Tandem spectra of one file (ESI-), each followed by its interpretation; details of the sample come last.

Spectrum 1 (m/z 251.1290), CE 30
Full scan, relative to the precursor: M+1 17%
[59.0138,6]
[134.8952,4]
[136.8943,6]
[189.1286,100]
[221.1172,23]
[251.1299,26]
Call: Likely formula C14H20O4 ([M-H]-, ion C14H19O4-). Estimated probability 0.90. Retention time: 4.7 min.
Annotated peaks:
59.0138 C2H3O2-
189.1286 C13H17O- loss of CH2O3
251.1299 C14H19O4- precursor

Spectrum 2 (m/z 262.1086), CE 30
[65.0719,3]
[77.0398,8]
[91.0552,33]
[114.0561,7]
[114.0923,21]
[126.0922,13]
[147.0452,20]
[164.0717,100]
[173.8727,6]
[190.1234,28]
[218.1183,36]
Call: Likely formula C14H17NO4 ([M-H]-, ion C14H16NO4-). Likely class: Carboxylic acids and derivatives. Estimated probability 0.99. Retention time: 4.7 min.
Ranked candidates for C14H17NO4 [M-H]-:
2-(2-oxopentanoylamino)-3-phenylpropanoic acid, CCCC(=O)C(=O)NC(Cc1ccccc1)C(=O)O 0.14
CC(C)C(=O)C(=O)NC(Cc1ccccc1)C(=O)O (in silico) 0.06
none of these 0.80
Annotated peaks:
77.0398 C6H5-
91.0552 C7H7-
114.0561 C5H8NO2-
114.0923 C6H12NO-
126.0922 C7H12NO-
147.0452 C9H7O2-
164.0717 C9H10NO2- loss of C5H6O2
190.1234 C12H16NO- loss of C2O3
218.1183 C13H16NO2- loss of CO2

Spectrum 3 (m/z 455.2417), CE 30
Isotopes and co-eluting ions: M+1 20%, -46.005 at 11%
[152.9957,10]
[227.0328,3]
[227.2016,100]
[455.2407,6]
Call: LPG 14:0, C20H41O9P, [M-H]-; lysophosphatidylglycerol by its class-specific fragments. Branching and the place of the chain on the backbone are not determined. Retention time: 4.8 min.
Annotated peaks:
152.9957 C3H6O5P-
227.2016 C14H27O2-
455.2407 C20H40O9P- precursor

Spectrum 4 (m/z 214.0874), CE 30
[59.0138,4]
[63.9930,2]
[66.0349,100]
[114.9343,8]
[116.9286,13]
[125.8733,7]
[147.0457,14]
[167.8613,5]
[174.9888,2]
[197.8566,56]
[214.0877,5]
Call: Likely formula C13H13NO2 ([M-H]-, ion C13H12NO2-). Estimated probability 0.99. Retention time: 4.8 min.
Ranked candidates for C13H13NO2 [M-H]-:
3-phenyl-2-pyrrolylpropanoic acid, O=C(O)C(Cc1ccccc1)n1cccc1 0.15
3-phenyl-3-pyrrol-1-ylpropanoic acid, O=C(O)CC(c1ccccc1)n1cccc1 0.08
none of these 0.77
Annotated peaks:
59.0138 C2H3O2-
66.0349 C4H4N-
147.0457 C9H7O2- loss of C4H5N
214.0877 C13H12NO2- precursor

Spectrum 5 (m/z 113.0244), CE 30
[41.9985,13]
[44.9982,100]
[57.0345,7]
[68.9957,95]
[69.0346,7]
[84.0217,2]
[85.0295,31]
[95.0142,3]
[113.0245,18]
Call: Ion formula C5H5O3-; adduct and structure open. Estimated probability 0.97. Retention time: 4.9 min.
Annotated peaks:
44.9982 CHO2- loss of C4H4O
57.0345 C3H5O- loss of C2O2
69.0346 C4H5O- loss of CO2
85.0295 C4H5O2- loss of CO
113.0245 C5H5O3- precursor

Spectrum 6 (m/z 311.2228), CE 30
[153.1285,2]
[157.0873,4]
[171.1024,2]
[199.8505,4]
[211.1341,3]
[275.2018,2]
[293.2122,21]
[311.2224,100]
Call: Ion formula C18H31O4-; adduct and structure open. Likely class: Fatty Acyls. Estimated probability 1.00. Retention time: 4.9 min.
Annotated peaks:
153.1285 C10H17O-
157.0873 C8H13O3-
171.1024 C9H15O3-
211.1341 C12H19O3-
275.2018 C18H27O2- loss of 2 H2O
293.2122 C18H29O3- loss of H2O
311.2224 C18H31O4- precursor

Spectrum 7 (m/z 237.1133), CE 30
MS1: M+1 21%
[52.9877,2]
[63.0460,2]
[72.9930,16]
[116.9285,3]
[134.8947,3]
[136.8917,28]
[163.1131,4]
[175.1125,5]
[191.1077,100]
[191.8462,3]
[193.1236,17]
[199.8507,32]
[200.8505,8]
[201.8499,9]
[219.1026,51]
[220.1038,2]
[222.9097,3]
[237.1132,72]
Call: Ion formula C13H17O4-; adduct and structure open. Estimated probability 1.00. Retention time: 4.9 min.
Annotated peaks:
72.9930 C2HO3-
163.1131 C11H15O- loss of C2H2O3
175.1125 C12H15O- loss of CH2O3
191.1077 C12H15O2- loss of CH2O2
193.1236 C12H17O2- loss of CO2
219.1026 C13H15O3- loss of H2O
237.1132 C13H17O4- precursor

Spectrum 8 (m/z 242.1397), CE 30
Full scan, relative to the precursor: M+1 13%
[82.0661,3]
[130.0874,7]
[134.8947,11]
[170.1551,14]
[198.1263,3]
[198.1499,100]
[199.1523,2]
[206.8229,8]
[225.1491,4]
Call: Likely formula C12H21NO4 ([M-H]-, ion C12H20NO4-). Likely class: Carboxylic acids and derivatives. Estimated probability 0.96. Retention time: 4.9 min.
Annotated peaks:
130.0874 C6H12NO2-
170.1551 C10H20NO- loss of C2O3
198.1499 C11H20NO2- loss of CO2

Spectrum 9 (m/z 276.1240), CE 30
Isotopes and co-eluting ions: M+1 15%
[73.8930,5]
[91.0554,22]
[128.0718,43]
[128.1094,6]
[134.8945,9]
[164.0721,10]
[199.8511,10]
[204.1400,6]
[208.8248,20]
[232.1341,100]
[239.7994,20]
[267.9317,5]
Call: Likely formula C15H19NO4 ([M-H]-, ion C15H18NO4-). Likely class: Carboxylic acids and derivatives. Estimated probability 0.99. Retention time: 4.9 min.
Ranked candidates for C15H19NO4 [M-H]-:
CC(C)CC(=O)C(=O)NC(Cc1ccccc1)C(=O)O (in silico) 0.14
CCC(C)C(=O)C(=O)NC(Cc1ccccc1)C(=O)O (in silico) 0.04
none of these 0.82
Annotated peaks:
91.0554 C7H7-
128.0718 C6H10NO2-
164.0721 C9H10NO2-
204.1400 C13H18NO- loss of C2O3
232.1341 C14H18NO2- loss of CO2

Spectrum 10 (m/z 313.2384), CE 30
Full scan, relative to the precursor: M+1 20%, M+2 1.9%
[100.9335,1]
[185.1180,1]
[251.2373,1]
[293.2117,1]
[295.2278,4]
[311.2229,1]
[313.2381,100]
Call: Ion formula C18H33O4-; adduct and structure open. Likely class: Fatty Acyls. Estimated probability 0.98. Retention time: 4.9 min.
Annotated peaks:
185.1180 C10H17O3-
251.2373 C17H31O- loss of CH2O3
295.2278 C18H31O3- loss of H2O
313.2381 C18H33O4- precursor

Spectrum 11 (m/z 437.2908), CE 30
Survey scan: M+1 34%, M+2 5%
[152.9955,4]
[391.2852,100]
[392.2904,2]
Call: Ion formula C25H41O6-; adduct and structure open. Likely class: Steroids and steroid derivatives. Estimated probability 1.00. Retention time: 5.0 min.
Annotated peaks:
391.2852 C24H39O4- loss of CH2O2

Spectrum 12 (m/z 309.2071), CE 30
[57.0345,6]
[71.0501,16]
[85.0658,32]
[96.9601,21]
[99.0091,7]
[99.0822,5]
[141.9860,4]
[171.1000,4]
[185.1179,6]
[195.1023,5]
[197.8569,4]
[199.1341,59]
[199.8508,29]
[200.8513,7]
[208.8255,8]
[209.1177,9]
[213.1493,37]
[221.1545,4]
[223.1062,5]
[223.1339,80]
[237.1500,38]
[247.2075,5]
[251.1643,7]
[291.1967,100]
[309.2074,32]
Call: Likely formula C18H30O4 ([M-H]-, ion C18H29O4-). Estimated probability 0.96. Retention time: 5.0 min.
Annotated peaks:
57.0345 C3H5O-
71.0501 C4H7O-
85.0658 C5H9O-
99.0091 C4H3O3-
99.0822 C6H11O-
185.1179 C10H17O3-
195.1023 C11H15O3-
199.1341 C11H19O3-
209.1177 C12H17O3-
213.1493 C12H21O3- loss of C6H8O
221.1545 C14H21O2- loss of C4H8O2
223.1339 C13H19O3- loss of C5H10O
237.1500 C14H21O3- loss of C4H8O
247.2075 C17H27O- loss of CH2O3
251.1643 C15H23O3- loss of C3H6O
291.1967 C18H27O3- loss of H2O
309.2074 C18H29O4- precursor

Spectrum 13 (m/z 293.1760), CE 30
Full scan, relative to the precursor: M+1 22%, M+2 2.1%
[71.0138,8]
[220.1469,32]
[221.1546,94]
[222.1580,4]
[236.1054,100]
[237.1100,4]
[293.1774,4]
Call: Formula only (level 4): ion C17H25O4-; adduct uncertain. Retention time: 5.0 min.
Annotated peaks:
71.0138 C3H3O2-
220.1469 C14H20O2-•
221.1546 C14H21O2- loss of C3H4O2
236.1054 C13H16O4-•
293.1774 C17H25O4- precursor

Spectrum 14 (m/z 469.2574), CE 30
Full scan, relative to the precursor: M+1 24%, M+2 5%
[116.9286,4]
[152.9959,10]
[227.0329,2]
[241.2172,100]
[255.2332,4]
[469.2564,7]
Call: LPG 15:0, C21H43O9P, [M-H]-; lysophosphatidylglycerol by its class-specific fragments. The spectrum gives chain length, not branching or attachment site. Retention time: 5.1 min.
Annotated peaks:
152.9959 C3H6O5P-
241.2172 C15H29O2-
469.2564 C21H42O9P- precursor

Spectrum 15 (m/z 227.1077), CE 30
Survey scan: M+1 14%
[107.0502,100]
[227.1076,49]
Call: Likely formula C15H16O2 ([M-H]-, ion C15H15O2-). Likely class: Benzene and substituted derivatives. Estimated probability 0.99. Retention time: 5.2 min.
Ranked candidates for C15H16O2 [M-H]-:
2-[(2-hydroxy-5-methylphenyl)methyl]-4-methylphenol, Cc1ccc(O)c(Cc2cc(C)ccc2O)c1 0.15
4-[(4-hydroxy-3-methylphenyl)methyl]-2-methylphenol, Cc1cc(Cc2ccc(O)c(C)c2)ccc1O 0.04
none of these 0.81
Annotated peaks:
107.0502 C7H7O-
227.1076 C15H15O2- precursor

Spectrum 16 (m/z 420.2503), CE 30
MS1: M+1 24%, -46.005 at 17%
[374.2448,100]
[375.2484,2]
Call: Ion formula C22H34N3O5-; adduct and structure open. Likely class: Benzene and substituted derivatives. Estimated probability 0.98. Retention time: 5.2 min.
Annotated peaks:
374.2448 C21H32N3O3- loss of CH2O2

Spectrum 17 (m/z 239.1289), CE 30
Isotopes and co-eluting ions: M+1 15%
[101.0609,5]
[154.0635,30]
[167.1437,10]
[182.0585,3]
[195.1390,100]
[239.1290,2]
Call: Likely formula C13H20O4 ([M-H]-, ion C13H19O4-). Estimated probability 0.99. Retention time: 5.2 min.
Ranked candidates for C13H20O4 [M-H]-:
CC(C)CC(=O)C1=C(O)C(CC(C)C)OC1=O 0.07
CC(C)(C)C(=O)C1(O)OC(=O)C=C1C(C)(C)C (in silico) 0.07
none of these 0.86
Annotated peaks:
101.0609 C5H9O2-
154.0635 C8H10O3-•
167.1437 C11H19O- loss of C2O3
195.1390 C12H19O2- loss of CO2
239.1290 C13H19O4- precursor

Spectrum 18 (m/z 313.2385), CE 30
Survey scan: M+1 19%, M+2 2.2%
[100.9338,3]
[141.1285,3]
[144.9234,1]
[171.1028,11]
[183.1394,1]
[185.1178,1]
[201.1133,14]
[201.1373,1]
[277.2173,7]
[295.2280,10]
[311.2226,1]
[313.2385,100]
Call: Level 3: related to FA 18:2;O, with +H2O (+18.0106 Da). Ion formula C18H33O4-. The scaffold is a hypothesis. Retention time: 5.3 min.
Annotated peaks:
141.1285 C9H17O-
171.1028 C9H15O3-
185.1178 C10H17O3-
201.1133 C10H17O4-
277.2173 C18H29O2- loss of 2 H2O
295.2280 C18H31O3- loss of H2O
313.2385 C18H33O4- precursor

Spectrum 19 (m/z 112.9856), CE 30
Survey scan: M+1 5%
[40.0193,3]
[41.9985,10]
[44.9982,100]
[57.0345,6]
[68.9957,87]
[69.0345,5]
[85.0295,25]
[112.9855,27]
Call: Ion formula C2H2NaO4-; adduct and structure open. This ion alone may not settle the call. Estimated probability 0.94. Retention time: 5.3 min.
Annotated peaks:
44.9982 CHO2- loss of CHNaO2
68.9957 CH2NaO2- loss of CO2
112.9855 C2H2NaO4- precursor

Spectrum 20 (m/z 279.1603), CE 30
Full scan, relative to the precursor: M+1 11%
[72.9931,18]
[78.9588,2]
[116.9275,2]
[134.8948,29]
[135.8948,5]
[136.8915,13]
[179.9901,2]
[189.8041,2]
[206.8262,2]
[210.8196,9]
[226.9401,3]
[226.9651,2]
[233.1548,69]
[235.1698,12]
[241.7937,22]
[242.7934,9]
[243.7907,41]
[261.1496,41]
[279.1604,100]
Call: Ion formula C16H23O4-; adduct and structure open. Estimated probability 1.00. Retention time: 5.4 min.
Annotated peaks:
72.9931 C2HO3-
233.1548 C15H21O2- loss of CH2O2
235.1698 C15H23O2- loss of CO2
261.1496 C16H21O3- loss of H2O
279.1604 C16H23O4- precursor

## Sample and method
Species: Lacticaseibacillus casei
Acquired on: Thermo Orbitrap Exploris 120
Material: bacterial cells
Treatment: hydrogen peroxide oxidative stress
Dose: 1.5 mM
Method: negative ion mode, reversed phase
Medium: MRS
Genotype: wild type
Time: 2 hours
Project: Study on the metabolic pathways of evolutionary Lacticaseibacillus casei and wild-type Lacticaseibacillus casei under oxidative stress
